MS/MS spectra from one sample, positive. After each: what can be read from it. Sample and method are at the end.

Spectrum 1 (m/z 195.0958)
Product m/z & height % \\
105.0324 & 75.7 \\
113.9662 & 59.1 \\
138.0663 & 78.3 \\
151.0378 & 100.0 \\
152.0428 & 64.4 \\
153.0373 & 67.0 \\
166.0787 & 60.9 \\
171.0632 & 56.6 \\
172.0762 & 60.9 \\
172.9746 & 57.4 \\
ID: Not annotated. RT 138 s.

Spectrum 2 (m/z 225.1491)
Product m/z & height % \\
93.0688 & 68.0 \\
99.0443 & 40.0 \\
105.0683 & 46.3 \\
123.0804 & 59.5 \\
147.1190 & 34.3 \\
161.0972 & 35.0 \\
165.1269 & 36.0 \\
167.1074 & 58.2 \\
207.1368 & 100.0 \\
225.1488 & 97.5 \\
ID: The ion is C13H21O3+. Estimated probability 0.99. RT 156 s.
Peak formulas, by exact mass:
m/z 93.0688 C7H9+
m/z 99.0443 C5H7O2+
m/z 123.0804 C8H11O+
m/z 161.0972 C11H13O+
m/z 165.1269 C11H17O+
m/z 167.1074 C10H15O2+
m/z 207.1368 C13H19O2+
m/z 225.1488 precursor

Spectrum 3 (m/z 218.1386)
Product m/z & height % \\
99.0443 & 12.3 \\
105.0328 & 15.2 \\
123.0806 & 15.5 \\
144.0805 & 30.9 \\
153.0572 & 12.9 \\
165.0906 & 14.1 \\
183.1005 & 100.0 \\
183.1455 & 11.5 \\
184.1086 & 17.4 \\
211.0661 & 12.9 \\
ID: The ion is C10H20NO4+. Estimated probability 0.93. RT 109 s.
Peak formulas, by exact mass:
m/z 99.0443 C5H7O2+
m/z 105.0328 C7H5O+
m/z 123.0806 C8H11O+
m/z 165.0906 C10H13O2+
m/z 183.1005 C10H15O3+

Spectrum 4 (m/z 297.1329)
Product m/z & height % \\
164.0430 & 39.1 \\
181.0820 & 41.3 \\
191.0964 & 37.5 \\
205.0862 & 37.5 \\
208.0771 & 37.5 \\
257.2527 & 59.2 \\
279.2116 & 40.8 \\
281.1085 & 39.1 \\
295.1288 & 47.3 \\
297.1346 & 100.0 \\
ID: Unassigned. RT 135 s.

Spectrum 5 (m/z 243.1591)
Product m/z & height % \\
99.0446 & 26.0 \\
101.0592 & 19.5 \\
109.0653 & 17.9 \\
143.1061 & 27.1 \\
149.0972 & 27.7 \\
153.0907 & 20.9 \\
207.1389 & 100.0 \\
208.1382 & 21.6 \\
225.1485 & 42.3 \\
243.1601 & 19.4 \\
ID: Likely formula C13H22O4 ([M+H]+, ion C13H23O4+). Estimated probability 0.94. RT 154 s.
Peak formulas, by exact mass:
m/z 99.0446 C5H7O2+
m/z 101.0592 C5H9O2+
m/z 109.0653 C7H9O+
m/z 143.1061 C8H15O2+
m/z 149.0972 C10H13O+
m/z 153.0907 C9H13O2+
m/z 207.1389 C13H19O2+
m/z 225.1485 C13H21O3+
m/z 243.1601 precursor

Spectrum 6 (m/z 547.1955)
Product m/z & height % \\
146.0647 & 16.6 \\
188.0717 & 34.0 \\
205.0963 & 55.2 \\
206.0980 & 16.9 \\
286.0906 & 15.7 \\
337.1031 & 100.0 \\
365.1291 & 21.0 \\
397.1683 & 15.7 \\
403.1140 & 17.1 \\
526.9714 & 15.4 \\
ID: No annotation. RT 73 s.

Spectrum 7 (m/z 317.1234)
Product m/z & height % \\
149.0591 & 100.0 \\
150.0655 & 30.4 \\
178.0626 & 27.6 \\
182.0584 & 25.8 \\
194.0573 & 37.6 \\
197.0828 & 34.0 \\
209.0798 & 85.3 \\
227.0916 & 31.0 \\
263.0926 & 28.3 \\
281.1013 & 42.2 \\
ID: Likely formula C14H20O8 ([M+H]+, ion C14H21O8+). Estimated probability 0.94. RT 142 s.
Peak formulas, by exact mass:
m/z 149.0591 C9H9O2+
m/z 197.0828 C10H13O4+
m/z 209.0798 C11H13O4+
m/z 227.0916 C11H15O5+
m/z 263.0926 C14H15O5+
m/z 281.1013 C14H17O6+

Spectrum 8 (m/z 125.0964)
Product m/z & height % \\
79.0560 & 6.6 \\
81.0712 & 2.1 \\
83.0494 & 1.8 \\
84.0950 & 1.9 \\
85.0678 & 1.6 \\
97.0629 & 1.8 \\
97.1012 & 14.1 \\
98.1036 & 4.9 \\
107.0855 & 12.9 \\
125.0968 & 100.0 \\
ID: The ion is C8H13O+. May be an in-source fragment. Estimated probability 1.00. RT 167 s.
Peak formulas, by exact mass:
m/z 81.0712 C6H9+
m/z 83.0494 C5H7O+
m/z 97.1012 C7H13+
m/z 107.0855 C8H11+
m/z 125.0968 precursor

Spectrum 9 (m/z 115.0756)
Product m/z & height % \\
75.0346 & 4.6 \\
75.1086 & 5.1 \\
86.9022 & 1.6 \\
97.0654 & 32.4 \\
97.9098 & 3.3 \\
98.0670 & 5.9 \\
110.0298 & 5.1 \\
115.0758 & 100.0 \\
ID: Likely formula C6H10O2 ([M+H]+, ion C6H11O2+). Estimated probability 0.95. RT 113 s.
Peak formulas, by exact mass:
m/z 97.0654 C6H9O+
m/z 115.0758 precursor
Candidates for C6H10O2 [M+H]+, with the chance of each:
Gamma-Caprolactone, CCC1CCC(=O)O1 (0.24)
something else (0.76)

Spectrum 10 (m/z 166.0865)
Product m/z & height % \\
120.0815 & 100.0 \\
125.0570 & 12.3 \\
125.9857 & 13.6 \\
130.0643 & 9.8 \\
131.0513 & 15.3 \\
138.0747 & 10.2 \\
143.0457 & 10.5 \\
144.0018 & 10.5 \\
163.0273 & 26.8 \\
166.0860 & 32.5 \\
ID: Likely formula C9H11NO2 ([M+H]+, ion C9H12NO2+). Estimated probability 0.96. RT 52 s.
Peak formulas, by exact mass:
m/z 120.0815 C8H10N+
m/z 130.0643 C9H8N+
m/z 166.0860 precursor
Candidates, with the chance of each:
Phenylalanine, NC(Cc1ccccc1)C(=O)O as [M+H]+ (0.06)
Cinnamic acid, O=C(O)C=Cc1ccccc1 as [M+NH4]+ (0.04)
something else (0.90)

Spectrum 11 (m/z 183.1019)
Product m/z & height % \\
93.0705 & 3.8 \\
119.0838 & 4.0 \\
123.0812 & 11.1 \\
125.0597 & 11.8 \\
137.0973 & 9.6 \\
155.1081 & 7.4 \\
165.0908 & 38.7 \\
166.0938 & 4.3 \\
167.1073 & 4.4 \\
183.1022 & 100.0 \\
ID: The ion is C10H15O3+. Estimated probability 1.00. RT 119 s.
Peak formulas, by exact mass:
m/z 93.0705 C7H9+
m/z 123.0812 C8H11O+
m/z 125.0597 C7H9O2+
m/z 137.0973 C9H13O+
m/z 155.1081 C9H15O2+
m/z 165.0908 C10H13O2+
m/z 183.1022 precursor

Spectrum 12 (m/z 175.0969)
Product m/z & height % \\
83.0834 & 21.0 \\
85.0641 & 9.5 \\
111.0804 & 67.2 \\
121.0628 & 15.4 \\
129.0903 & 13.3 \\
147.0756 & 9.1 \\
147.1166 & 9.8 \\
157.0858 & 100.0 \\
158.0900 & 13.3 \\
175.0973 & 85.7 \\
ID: Likely formula C8H14O4 ([M+H]+, ion C8H15O4+). Estimated probability 0.92. RT 166 s.
Peak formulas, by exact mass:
m/z 85.0641 C5H9O+
m/z 111.0804 C7H11O+
m/z 129.0903 C7H13O2+
m/z 157.0858 C8H13O3+
m/z 175.0973 precursor

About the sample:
Species: Homo sapiens
MS platform: maXis (Bruker Daltonics maXis series)
Preparation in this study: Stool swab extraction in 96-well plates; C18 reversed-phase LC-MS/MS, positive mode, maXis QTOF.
Sample metadata: material: human stool
Title: High/Low Biomass Swab/Extraction Study - C18-LC-MS/MS - Positive polarity
Accession: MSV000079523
